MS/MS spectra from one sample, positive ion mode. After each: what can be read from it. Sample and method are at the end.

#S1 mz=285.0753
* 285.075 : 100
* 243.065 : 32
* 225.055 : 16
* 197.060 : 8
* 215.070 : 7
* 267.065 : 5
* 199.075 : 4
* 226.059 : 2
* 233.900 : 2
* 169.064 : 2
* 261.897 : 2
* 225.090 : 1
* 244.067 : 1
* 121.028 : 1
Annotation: Tentative composition C16H13O5+. RT = 3.6 min.
Peak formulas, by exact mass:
- 169.064 C12H9O+ (loss of C4H4O4)
- 197.060 C13H9O2+ (loss of C3H4O3)
- 199.075 C13H11O2+ (loss of C3H2O3)
- 215.070 C13H11O3+ (loss of C3H2O2)
- 225.055 C14H9O3+ (loss of C2H4O2)
- 243.065 C14H11O4+ (loss of C2H2O)
- 267.065 C16H11O4+ (loss of H2O)
- 285.075 precursor

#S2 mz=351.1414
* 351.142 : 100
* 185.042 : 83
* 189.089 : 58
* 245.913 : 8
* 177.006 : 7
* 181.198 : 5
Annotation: Ion formula C16H24NaO7+; adduct and structure open. RT = 3.7 min.
Peak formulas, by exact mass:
- 185.042 C6H10NaO5+ (loss of C10H14O2)
- 189.089 C10H14NaO2+ (loss of C6H10O5)
- 351.142 precursor
Possible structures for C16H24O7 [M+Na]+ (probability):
- Perilloside B, C=C(C)C1CC=C(C(=O)OC2OC(CO)C(O)C(O)C2O)CC1 (0.13)
- CC1=C(C(=O)OC2OC(CO)C(O)C(O)C2O)C(C)(C)CC=C1 (0.06)
- something else (0.81)

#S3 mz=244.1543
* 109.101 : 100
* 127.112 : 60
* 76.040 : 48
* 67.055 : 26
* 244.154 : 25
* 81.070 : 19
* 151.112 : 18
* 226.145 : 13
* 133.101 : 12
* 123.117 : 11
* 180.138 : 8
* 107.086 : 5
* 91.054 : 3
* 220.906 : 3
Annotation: Ion formula C12H22NO4+; adduct and structure open. RT = 3.7 min.
Peak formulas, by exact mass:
- 67.055 C5H7+ (loss of C7H15NO4)
- 76.040 C2H6NO2+ (loss of C10H16O2)
- 81.070 C6H9+ (loss of C6H13NO4)
- 107.086 C8H11+ (loss of C4H11NO4)
- 109.101 C8H13+ (loss of C4H9NO4)
- 123.117 C9H15+ (loss of C3H7NO4)
- 127.112 C8H15O+ (loss of C4H7NO3)
- 133.101 C10H13+ (loss of C2H9NO4)
- 151.112 C10H15O+ (loss of C2H7NO3)
- 180.138 C11H18NO+ (loss of CH2O2 + H2O)
- 226.145 C12H20NO3+ (loss of H2O)
- 244.154 precursor

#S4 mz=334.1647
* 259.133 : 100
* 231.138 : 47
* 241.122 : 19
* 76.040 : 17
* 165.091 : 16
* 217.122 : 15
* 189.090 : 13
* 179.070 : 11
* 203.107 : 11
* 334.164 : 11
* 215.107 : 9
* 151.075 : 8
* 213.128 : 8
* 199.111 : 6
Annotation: Ion C18H24NO5+, likely [M+H]+ of C18H23NO5; structure open. RT = 3.8 min.
Peak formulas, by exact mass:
- 76.040 C2H6NO2+
- 151.075 C9H11O2+ (loss of C9H13NO3)
- 165.091 C10H13O2+ (loss of C8H11NO3)
- 179.070 C10H11O3+ (loss of C8H13NO2)
- 189.090 C12H13O2+ (loss of C6H11NO3)
- 199.111 C14H15O+ (loss of C4H9NO4)
- 203.107 C13H15O2+ (loss of C5H9NO3)
- 213.128 C15H17O+ (loss of C3H7NO4)
- 215.107 C14H15O2+ (loss of C4H9NO3)
- 217.122 C14H17O2+ (loss of C4H7NO3)
- 231.138 C15H19O2+ (loss of C3H5NO3)
- 241.122 C16H17O2+ (loss of C2H7NO3)
- 259.133 C16H19O3+ (loss of C2H5NO2)
- 334.164 precursor

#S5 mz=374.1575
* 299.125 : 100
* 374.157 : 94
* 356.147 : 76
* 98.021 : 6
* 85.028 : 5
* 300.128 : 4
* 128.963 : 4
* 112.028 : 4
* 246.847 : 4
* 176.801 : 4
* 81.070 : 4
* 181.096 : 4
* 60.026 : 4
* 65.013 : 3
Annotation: Ion formula C18H25NNaO6+; adduct and structure open. RT = 3.8 min.
Peak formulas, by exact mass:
- 85.028 C4H5O2+
- 98.021 C2H5NNaO2+
- 299.125 C16H20NaO4+ (loss of C2H5NO2)
- 356.147 C18H23NNaO5+ (loss of H2O)
- 374.157 precursor

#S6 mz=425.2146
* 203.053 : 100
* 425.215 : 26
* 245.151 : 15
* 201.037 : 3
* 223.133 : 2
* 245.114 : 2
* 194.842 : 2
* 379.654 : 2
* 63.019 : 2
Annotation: Ion formula C20H34NaO8+; adduct and structure open. RT = 3.8 min.
Peak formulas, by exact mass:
- 203.053 C6H12NaO6+
- 245.151 C14H22NaO2+ (loss of C6H12O6)
- 425.215 precursor

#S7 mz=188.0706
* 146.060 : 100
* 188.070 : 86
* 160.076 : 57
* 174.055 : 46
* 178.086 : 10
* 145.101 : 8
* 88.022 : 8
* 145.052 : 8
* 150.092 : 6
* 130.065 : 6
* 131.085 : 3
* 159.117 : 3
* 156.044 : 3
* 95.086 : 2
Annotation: Ion formula C11H10NO2+; adduct and structure open. RT = 3.8 min.
Peak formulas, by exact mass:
- 130.065 C9H8N+ (loss of C2H2O2)
- 146.060 C9H8NO+ (loss of C2H2O)
- 160.076 C10H10NO+ (loss of CO)
- 174.055 C10H8NO2+ (loss of CH2)
- 188.070 precursor

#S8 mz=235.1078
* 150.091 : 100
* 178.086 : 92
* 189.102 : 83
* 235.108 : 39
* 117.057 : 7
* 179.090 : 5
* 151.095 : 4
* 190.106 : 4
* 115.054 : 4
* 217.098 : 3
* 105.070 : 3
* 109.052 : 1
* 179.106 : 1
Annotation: Ion C12H15N2O3+, likely [M+H]+ of C12H14N2O3; structure open. RT = 3.8 min.
Peak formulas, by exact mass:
- 150.091 C9H12NO+ (loss of C3H3NO2)
- 178.086 C10H12NO2+ (loss of C2H3NO)
- 189.102 C11H13N2O+ (loss of CH2O2)
- 235.108 precursor
Possible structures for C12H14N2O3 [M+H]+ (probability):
- C=CCCc1ccc(C(=O)NCC(=O)O)nc1 (in silico) (0.15)
- something else (0.85)

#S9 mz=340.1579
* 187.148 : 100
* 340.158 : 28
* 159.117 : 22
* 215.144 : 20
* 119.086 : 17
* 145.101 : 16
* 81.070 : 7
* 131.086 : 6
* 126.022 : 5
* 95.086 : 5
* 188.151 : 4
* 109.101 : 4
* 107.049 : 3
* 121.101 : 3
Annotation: Ion formula C17H26NO4S+; adduct and structure open. RT = 3.8 min.
Peak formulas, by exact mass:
- 81.070 C6H9+
- 95.086 C7H11+
- 119.086 C9H11+
- 126.022 C2H8NO3S+
- 131.086 C10H11+
- 145.101 C11H13+ (loss of C6H13NO4S)
- 159.117 C12H15+ (loss of C5H11NO4S)
- 187.148 C14H19+ (loss of C3H7NO4S)
- 215.144 C15H19O+ (loss of C2H7NO3S)
- 340.158 precursor

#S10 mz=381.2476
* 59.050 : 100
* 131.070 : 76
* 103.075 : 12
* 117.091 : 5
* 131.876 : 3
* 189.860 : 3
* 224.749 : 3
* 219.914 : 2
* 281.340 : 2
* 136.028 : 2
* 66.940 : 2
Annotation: Ion C18H37O8+, likely [M+H]+ of C18H36O8; structure open. RT = 3.8 min.
Peak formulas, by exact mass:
- 59.050 C3H7O+
- 103.075 C5H11O2+
- 117.091 C6H13O2+
- 131.070 C6H11O3+
Possible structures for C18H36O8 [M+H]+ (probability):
- CC(O)COC(C)COC(C)COC(C)COC(C)COC(C)C(=O)O (in silico) (0.18)
- CC(O)COC(C)COC(C)COC(C)C(=O)OC(C)COC(C)CO (0.05)
- CC(O)COC(C)COC(C)COC(C)COC(C)COCCC(=O)O (0.03)
- something else (0.74)

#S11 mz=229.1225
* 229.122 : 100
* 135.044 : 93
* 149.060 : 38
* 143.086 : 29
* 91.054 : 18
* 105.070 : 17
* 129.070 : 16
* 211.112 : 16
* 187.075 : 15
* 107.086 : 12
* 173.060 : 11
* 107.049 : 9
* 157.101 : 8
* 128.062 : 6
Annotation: Ion formula C15H17O2+; adduct and structure open. RT = 3.9 min.
Peak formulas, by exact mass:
- 91.054 C7H7+ (loss of C8H10O2)
- 105.070 C8H9+ (loss of C7H8O2)
- 107.049 C7H7O+ (loss of C8H10O)
- 107.086 C8H11+ (loss of C7H6O2)
- 129.070 C10H9+ (loss of C5H8O2)
- 135.044 C8H7O2+ (loss of C7H10)
- 143.086 C11H11+ (loss of C4H6O2)
- 149.060 C9H9O2+ (loss of C6H8)
- 157.101 C12H13+ (loss of C3H4O2)
- 173.060 C11H9O2+ (loss of C4H8)
- 187.075 C12H11O2+ (loss of C3H6)
- 211.112 C15H15O+ (loss of H2O)
- 229.122 precursor

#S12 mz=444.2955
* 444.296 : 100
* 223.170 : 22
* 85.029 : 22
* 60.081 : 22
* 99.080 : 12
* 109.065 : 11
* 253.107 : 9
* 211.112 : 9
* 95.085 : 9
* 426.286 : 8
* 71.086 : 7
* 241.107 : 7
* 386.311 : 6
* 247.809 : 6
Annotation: Tentative composition C23H42NO7+. RT = 3.9 min.
Peak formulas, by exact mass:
- 60.081 C3H10N+
- 71.086 C5H11+
- 85.029 C4H5O2+
- 95.085 C7H11+
- 99.080 C6H11O+
- 109.065 C7H9O+
- 211.112 C15H15O+
- 223.170 C14H23O2+
- 241.107 C12H17O5+
- 426.286 C23H40NO6+ (loss of H2O)
- 444.296 precursor

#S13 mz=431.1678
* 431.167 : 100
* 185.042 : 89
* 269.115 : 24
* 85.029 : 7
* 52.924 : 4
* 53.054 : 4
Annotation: Ion formula C21H28NaO8+; adduct and structure open. RT = 3.9 min.
Peak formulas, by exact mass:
- 85.029 C4H5O2+
- 185.042 C6H10NaO5+
- 269.115 C15H18NaO3+ (loss of C6H10O5)
- 431.167 precursor

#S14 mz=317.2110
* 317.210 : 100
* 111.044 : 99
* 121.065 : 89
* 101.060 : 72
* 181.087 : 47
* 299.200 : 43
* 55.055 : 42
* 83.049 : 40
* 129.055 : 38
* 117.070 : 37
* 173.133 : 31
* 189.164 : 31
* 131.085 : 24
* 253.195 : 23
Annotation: Ion formula C20H29O3+; adduct and structure open. RT = 3.9 min.
Peak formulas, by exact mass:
- 55.055 C4H7+
- 83.049 C5H7O+
- 101.060 C5H9O2+
- 111.044 C6H7O2+
- 117.070 C9H9+
- 121.065 C8H9O+ (loss of C12H20O2)
- 129.055 C6H9O3+ (loss of C14H20)
- 131.085 C10H11+ (loss of C10H18O3)
- 173.133 C13H17+ (loss of C7H12O3)
- 181.087 C10H13O3+ (loss of C10H16)
- 189.164 C14H21+ (loss of C6H8O3)
- 253.195 C19H25+ (loss of CH2O2 + H2O)
- 299.200 C20H27O2+ (loss of H2O)
- 317.210 precursor

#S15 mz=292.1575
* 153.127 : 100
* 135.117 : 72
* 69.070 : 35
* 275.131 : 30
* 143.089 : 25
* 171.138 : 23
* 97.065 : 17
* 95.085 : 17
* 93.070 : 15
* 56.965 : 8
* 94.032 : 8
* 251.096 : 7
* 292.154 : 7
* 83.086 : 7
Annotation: Ion formula C13H26NO4S+; adduct and structure open. Class: Carboxylic acids and derivatives. RT = 3.9 min.
Peak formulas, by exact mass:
- 69.070 C5H9+
- 83.086 C6H11+
- 93.070 C7H9+ (loss of C6H17NO4S)
- 94.032 C2H8NOS+ (loss of C11H18O3)
- 95.085 C7H11+ (loss of C6H15NO4S)
- 97.065 C6H9O+ (loss of C7H17NO3S)
- 135.117 C10H15+ (loss of C3H11NO4S)
- 143.089 C8H15S+ (loss of C5H11NO4)
- 153.127 C10H17O+ (loss of C3H9NO3S)
- 171.138 C10H19O2+ (loss of C3H7NO2S)
- 275.131 C13H23O4S+ (loss of NH3)
- 292.154 precursor

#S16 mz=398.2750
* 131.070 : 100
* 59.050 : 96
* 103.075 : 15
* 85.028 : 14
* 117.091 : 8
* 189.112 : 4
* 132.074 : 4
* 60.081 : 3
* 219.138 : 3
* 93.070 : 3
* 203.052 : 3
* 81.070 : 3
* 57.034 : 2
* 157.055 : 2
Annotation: Ion C18H40NO8+, likely [M+NH4]+ of C18H36O8; structure open. RT = 3.9 min.
Peak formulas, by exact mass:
- 59.050 C3H7O+
- 85.028 C4H5O2+
- 103.075 C5H11O2+
- 117.091 C6H13O2+
- 131.070 C6H11O3+
- 189.112 C9H17O4+
Possible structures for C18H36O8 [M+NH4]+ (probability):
- CC(O)COC(C)COC(C)COC(C)COC(C)COC(C)C(=O)O (in silico) (0.20)
- CC(O)COC(C)COC(C)COC(C)C(=O)OC(C)COC(C)CO (0.03)
- something else (0.77)

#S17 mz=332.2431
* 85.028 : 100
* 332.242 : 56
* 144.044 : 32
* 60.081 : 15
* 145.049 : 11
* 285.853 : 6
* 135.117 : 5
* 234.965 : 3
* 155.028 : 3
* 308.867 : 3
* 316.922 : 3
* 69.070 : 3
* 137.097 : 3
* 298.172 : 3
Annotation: Level 3: CAR 10:0;O | C17H33NO5 | [M+H]+. RT = 3.9 min.
Peak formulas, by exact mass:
- 60.081 C3H10N+
- 85.028 C4H5O2+
- 135.117 C10H15+ (loss of C7H19NO5)
- 332.242 precursor

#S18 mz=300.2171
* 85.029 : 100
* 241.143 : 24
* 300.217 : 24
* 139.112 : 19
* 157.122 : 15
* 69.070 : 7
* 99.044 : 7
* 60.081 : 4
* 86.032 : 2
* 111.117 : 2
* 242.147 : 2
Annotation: Fragments are those of a acylcarnitine. Mass fits CAR 9:1, C16H29NO4, as [M+H]+. RT = 3.9 min.
Peak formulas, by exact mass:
- 69.070 C5H9+
- 85.029 C4H5O2+
- 99.044 C5H7O2+
- 139.112 C9H15O+ (loss of C7H15NO3)
- 157.122 C9H17O2+ (loss of C7H13NO2)
- 241.143 C13H21O4+ (loss of C3H9N)
- 300.217 precursor

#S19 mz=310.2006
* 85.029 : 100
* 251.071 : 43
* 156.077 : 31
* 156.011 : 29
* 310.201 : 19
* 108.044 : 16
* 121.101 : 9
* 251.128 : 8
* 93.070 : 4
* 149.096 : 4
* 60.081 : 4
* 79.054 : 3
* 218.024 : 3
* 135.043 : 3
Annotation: Fragments are those of a acylcarnitine. Mass fits CAR 10:3, C17H27NO4, as [M+H]+. RT = 3.9 min.
Peak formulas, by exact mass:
- 85.029 C4H5O2+
- 93.070 C7H9+
- 108.044 C6H6NO+
- 121.101 C9H13+ (loss of C8H15NO4)
- 251.128 C14H19O4+ (loss of C3H9N)
- 310.201 precursor

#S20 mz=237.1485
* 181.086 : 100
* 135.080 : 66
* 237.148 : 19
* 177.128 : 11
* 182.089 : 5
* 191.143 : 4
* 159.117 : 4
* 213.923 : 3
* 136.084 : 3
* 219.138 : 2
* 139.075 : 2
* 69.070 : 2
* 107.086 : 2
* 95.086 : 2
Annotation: Ion formula C14H21O3+; adduct and structure open. RT = 3.9 min.
Peak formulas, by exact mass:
- 135.080 C9H11O+ (loss of C5H10O2)
- 177.128 C12H17O+ (loss of C2H4O2)
- 181.086 C10H13O3+ (loss of C4H8)
- 191.143 C13H19O+ (loss of CH2O2)
- 237.148 precursor

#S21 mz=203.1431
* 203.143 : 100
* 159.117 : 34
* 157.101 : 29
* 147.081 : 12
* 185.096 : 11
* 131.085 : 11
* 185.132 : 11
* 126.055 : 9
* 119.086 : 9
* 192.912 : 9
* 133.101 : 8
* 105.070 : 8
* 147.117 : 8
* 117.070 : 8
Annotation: Ion formula C14H19O+; adduct and structure open. RT = 3.9 min.
Peak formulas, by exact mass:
- 105.070 C8H9+ (loss of C6H10O)
- 117.070 C9H9+ (loss of C5H10O)
- 119.086 C9H11+ (loss of C5H8O)
- 131.085 C10H11+ (loss of C4H8O)
- 133.101 C10H13+ (loss of C4H6O)
- 147.081 C10H11O+ (loss of C4H8)
- 147.117 C11H15+ (loss of C3H4O)
- 157.101 C12H13+ (loss of C2H6O)
- 159.117 C12H15+ (loss of C2H4O)
- 185.132 C14H17+ (loss of H2O)
- 203.143 precursor

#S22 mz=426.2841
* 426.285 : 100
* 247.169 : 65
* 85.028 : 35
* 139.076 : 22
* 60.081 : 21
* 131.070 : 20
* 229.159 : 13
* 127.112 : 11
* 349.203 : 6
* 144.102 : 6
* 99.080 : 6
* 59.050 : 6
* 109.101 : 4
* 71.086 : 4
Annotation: Lipid: CAR 16:3;O2 (C23H39NO6, [M+H]+). The places of the oxygens and of any double bond are not determined. RT = 4.0 min.
Peak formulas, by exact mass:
- 59.050 C3H7O+
- 60.081 C3H10N+
- 71.086 C5H11+
- 85.028 C4H5O2+
- 99.080 C6H11O+
- 109.101 C8H13+
- 127.112 C8H15O+
- 131.070 C6H11O3+
- 139.076 C8H11O2+
- 144.102 C7H14NO2+
- 229.159 C16H21O+ (loss of C7H19NO5)
- 247.169 C16H23O2+ (loss of C7H17NO4)
- 426.285 precursor

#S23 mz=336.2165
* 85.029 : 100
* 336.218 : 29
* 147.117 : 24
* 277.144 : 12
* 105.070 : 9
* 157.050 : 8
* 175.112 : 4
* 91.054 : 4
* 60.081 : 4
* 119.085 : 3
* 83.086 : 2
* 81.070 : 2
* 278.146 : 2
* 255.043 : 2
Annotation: Ion formula C19H30NO4+; adduct and structure open. Class: Fatty Acyls. RT = 4.0 min.
Peak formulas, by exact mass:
- 85.029 C4H5O2+
- 105.070 C8H9+
- 147.117 C11H15+ (loss of C8H15NO4)
- 157.050 C7H9O4+ (loss of C12H21N)
- 175.112 C12H15O+ (loss of C7H15NO3)
- 277.144 C16H21O4+ (loss of C3H9N)
- 336.218 precursor

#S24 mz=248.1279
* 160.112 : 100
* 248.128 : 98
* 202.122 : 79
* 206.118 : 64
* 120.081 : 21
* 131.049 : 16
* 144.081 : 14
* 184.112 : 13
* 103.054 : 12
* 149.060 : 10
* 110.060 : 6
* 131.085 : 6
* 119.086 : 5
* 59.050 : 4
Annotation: Ion C14H18NO3+, likely [M+H]+ of C14H17NO3; structure open. Class: Carboxylic acids and derivatives. RT = 4.0 min.
Peak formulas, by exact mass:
- 59.050 C3H7O+ (loss of C11H11NO2)
- 103.054 C8H7+ (loss of C6H11NO3)
- 110.060 C6H8NO+ (loss of C8H10O2)
- 119.086 C9H11+ (loss of C5H7NO3)
- 120.081 C8H10N+ (loss of C6H8O3)
- 131.049 C9H7O+ (loss of C5H11NO2)
- 131.085 C10H11+ (loss of C4H7NO3)
- 144.081 C10H10N+ (loss of C4H8O3)
- 149.060 C9H9O2+ (loss of C5H9NO)
- 160.112 C11H14N+ (loss of C3H4O3)
- 184.112 C13H14N+ (loss of CH2O2 + H2O)
- 202.122 C13H16NO+ (loss of CH2O2)
- 206.118 C12H16NO2+ (loss of C2H2O)
- 248.128 precursor
Possible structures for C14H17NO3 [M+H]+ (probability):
- 2-(4-oxopent-2-en-2-ylamino)-3-phenylpropanoic acid, CC(=O)C=C(C)NC(Cc1ccccc1)C(=O)O (0.44)
- something else (0.56)

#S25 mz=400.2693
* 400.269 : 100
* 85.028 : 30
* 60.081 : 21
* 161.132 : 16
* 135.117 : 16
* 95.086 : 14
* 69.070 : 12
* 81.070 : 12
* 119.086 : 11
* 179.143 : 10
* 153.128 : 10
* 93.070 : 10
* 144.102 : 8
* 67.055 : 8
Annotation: acylcarnitine; CAR 14:2;O2; C21H37NO6; [M+H]+. RT = 4.0 min.
Peak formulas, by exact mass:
- 60.081 C3H10N+
- 67.055 C5H7+
- 69.070 C5H9+
- 81.070 C6H9+
- 85.028 C4H5O2+
- 93.070 C7H9+
- 95.086 C7H11+
- 119.086 C9H11+
- 135.117 C10H15+
- 144.102 C7H14NO2+
- 153.128 C10H17O+
- 161.132 C12H17+
- 179.143 C12H19O+
- 400.269 precursor

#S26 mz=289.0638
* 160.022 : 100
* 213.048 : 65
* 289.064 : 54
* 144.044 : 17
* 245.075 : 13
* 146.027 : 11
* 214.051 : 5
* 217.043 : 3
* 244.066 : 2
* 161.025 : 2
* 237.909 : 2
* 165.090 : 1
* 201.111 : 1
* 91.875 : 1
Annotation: Tentative composition C14H13N2O3S+. RT = 4.0 min.
Peak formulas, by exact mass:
- 144.044 C9H6NO+ (loss of C5H7NO2S)
- 146.027 C5H8NO2S+ (loss of C9H5NO)
- 160.022 C9H6NS+ (loss of C5H7NO3)
- 213.048 C12H9N2S+ (loss of C2H4O3)
- 245.075 C13H13N2OS+ (loss of CO2)
- 289.064 precursor

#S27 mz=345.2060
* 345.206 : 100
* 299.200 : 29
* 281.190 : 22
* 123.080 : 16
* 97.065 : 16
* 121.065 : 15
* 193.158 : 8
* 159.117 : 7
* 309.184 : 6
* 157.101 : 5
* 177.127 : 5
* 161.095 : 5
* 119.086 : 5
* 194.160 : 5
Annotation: Ion C21H29O4+, likely [M+H]+ of C21H28O4; structure open. Class: Steroids and steroid derivatives. RT = 4.0 min.
Peak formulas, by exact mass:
- 97.065 C6H9O+
- 119.086 C9H11+
- 121.065 C8H9O+
- 123.080 C8H11O+
- 157.101 C12H13+ (loss of C9H16O4)
- 159.117 C12H15+ (loss of C9H14O4)
- 161.095 C11H13O+ (loss of C10H16O3)
- 177.127 C12H17O+ (loss of C9H12O3)
- 193.158 C13H21O+ (loss of C8H8O3)
- 281.190 C20H25O+ (loss of CH2O2 + H2O)
- 299.200 C20H27O2+ (loss of CH2O2)
- 309.184 C21H25O2+ (loss of 2 H2O)
- 345.206 precursor
Possible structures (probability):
- CC12CC(O)C3C(CCC4=CC(=O)CCC43C)C1CCC2=C(O)C=O as [M+H]+ (0.26)
- CC1(O)OC2OC3CC24C(CCC14)C1CCC2=CC(=O)CCC2(C)C31 as [M+H]+ (0.16)
- CC12CCC(=O)C=C1CCC1C2CCC2(C=O)C(C(=O)CO)CCC12 as [M+H]+ (0.09)
- CC12CCC(=O)C=C1CCC1C2C(O)CC2(C)C(C(O)C(=O)O)CCC12 as [M+H-H2O]+ (0.08)
- CC12CCC(=O)C=C1CCC1C2=CCC2(C)C(C(O)C(=O)O)CCC12 as [M+H]+ (0.07)
- something else (0.34)

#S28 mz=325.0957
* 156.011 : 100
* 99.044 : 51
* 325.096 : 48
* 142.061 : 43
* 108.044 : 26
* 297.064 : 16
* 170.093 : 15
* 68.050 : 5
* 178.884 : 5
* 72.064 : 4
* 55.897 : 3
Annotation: Ion C13H17N4O4S+, likely [M+H]+ of C13H16N4O4S; structure open. RT = 4.1 min.
Peak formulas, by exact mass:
- 68.050 C4H6N+
- 99.044 C5H7O2+
- 108.044 C6H6NO+
- 142.061 C5H8N3O2+ (loss of C8H9NO2S)
- 156.011 C6H6NO2S+ (loss of C7H11N3O2)
- 170.093 C7H12N3O2+ (loss of C6H5NO2S)
- 325.096 precursor
Possible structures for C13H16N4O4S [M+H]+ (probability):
- CCOc1nc(NS(=O)(=O)c2ccc(N)cc2)cc(OC)n1 (in silico) (0.09)
- CCOc1cc(NS(=O)(=O)c2ccc(N)cc2)nc(OC)n1 (in silico) (0.05)
- CCOc1cc(OC)nc(NS(=O)(=O)c2ccc(N)cc2)n1 (in silico) (0.03)
- something else (0.83)

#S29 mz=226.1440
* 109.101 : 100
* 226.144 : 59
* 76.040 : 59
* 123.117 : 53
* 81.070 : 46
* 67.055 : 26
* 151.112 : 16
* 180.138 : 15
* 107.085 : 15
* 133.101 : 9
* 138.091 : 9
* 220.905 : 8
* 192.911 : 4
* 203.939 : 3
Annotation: Ion formula C12H20NO3+; adduct and structure open. Class: Carboxylic acids and derivatives. RT = 4.1 min.
Peak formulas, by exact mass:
- 67.055 C5H7+ (loss of C7H13NO3)
- 76.040 C2H6NO2+ (loss of C10H14O)
- 81.070 C6H9+ (loss of C6H11NO3)
- 107.085 C8H11+ (loss of C4H9NO3)
- 109.101 C8H13+ (loss of C4H7NO3)
- 123.117 C9H15+ (loss of C3H5NO3)
- 133.101 C10H13+ (loss of C2H7NO3)
- 138.091 C8H12NO+ (loss of C4H8O2)
- 151.112 C10H15O+ (loss of C2H5NO2)
- 180.138 C11H18NO+ (loss of CH2O2)
- 226.144 precursor

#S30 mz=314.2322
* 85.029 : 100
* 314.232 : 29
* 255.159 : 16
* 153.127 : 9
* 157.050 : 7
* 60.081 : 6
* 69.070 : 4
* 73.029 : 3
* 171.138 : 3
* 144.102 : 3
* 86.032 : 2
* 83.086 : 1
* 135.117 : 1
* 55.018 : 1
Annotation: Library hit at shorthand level: CAR 10:1 | C17H32NO4 | [M]+. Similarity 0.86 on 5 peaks. RT = 4.2 min.
Peak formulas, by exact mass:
- 60.081 C3H10N+
- 85.029 C4H5O2+
- 135.117 C10H15+ (loss of C7H17NO4)
- 153.127 C10H17O+ (loss of C7H15NO3)
- 255.159 C14H23O4+ (loss of C3H9N)
- 314.232 precursor

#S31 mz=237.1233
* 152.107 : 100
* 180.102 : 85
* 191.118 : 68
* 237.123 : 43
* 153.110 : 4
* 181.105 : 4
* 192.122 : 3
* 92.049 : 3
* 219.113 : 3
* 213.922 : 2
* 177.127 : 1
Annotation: Ion C12H17N2O3+, likely [M+H]+ of C12H16N2O3; structure open. RT = 4.2 min.
Peak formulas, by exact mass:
- 152.107 C9H14NO+ (loss of C3H3NO2)
- 180.102 C10H14NO2+ (loss of C2H3NO)
- 191.118 C11H15N2O+ (loss of CH2O2)
- 237.123 precursor
Possible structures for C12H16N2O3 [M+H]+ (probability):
- CCCCc1ccc(C(=O)NCC(=O)O)nc1 (in silico) (0.22)
- something else (0.78)

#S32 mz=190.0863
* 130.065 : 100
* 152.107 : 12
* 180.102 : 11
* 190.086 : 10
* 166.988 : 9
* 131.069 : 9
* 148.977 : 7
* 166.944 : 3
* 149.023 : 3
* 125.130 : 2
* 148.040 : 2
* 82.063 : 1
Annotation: Ion C11H12NO2+, likely [M+H]+ of C11H11NO2; structure open. RT = 4.2 min.
Peak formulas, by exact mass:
- 130.065 C9H8N+ (loss of C2H4O2)
- 190.086 precursor

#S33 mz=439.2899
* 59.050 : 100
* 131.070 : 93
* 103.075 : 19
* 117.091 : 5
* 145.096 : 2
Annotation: Ion C21H43O9+, likely [M+H]+ of C21H42O9; structure open. RT = 4.2 min.
Peak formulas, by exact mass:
- 59.050 C3H7O+
- 103.075 C5H11O2+
- 117.091 C6H13O2+
- 131.070 C6H11O3+
Possible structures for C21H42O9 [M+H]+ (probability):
- CC(O)COC(C)COC(C)COC(C)COC(C)COC(C)COC(C)C(=O)O (in silico) (0.17)
- CC(O)COC(C)COC(C)COC(C)COC(C)COC(C)COCCC(=O)O (0.08)
- something else (0.75)

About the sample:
Organism or sample type: Mus musculus
Acquired on: Q Exactive
Preparation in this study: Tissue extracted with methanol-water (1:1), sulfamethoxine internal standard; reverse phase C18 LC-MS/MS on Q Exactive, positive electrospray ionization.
Run details: method: C18 reverse phase, positive ESI, Q Exactive; sex: female; material: kidney; extract: methanol-water (1:1)
Data set: ABX 3D Mouse Plates 17-21
Repository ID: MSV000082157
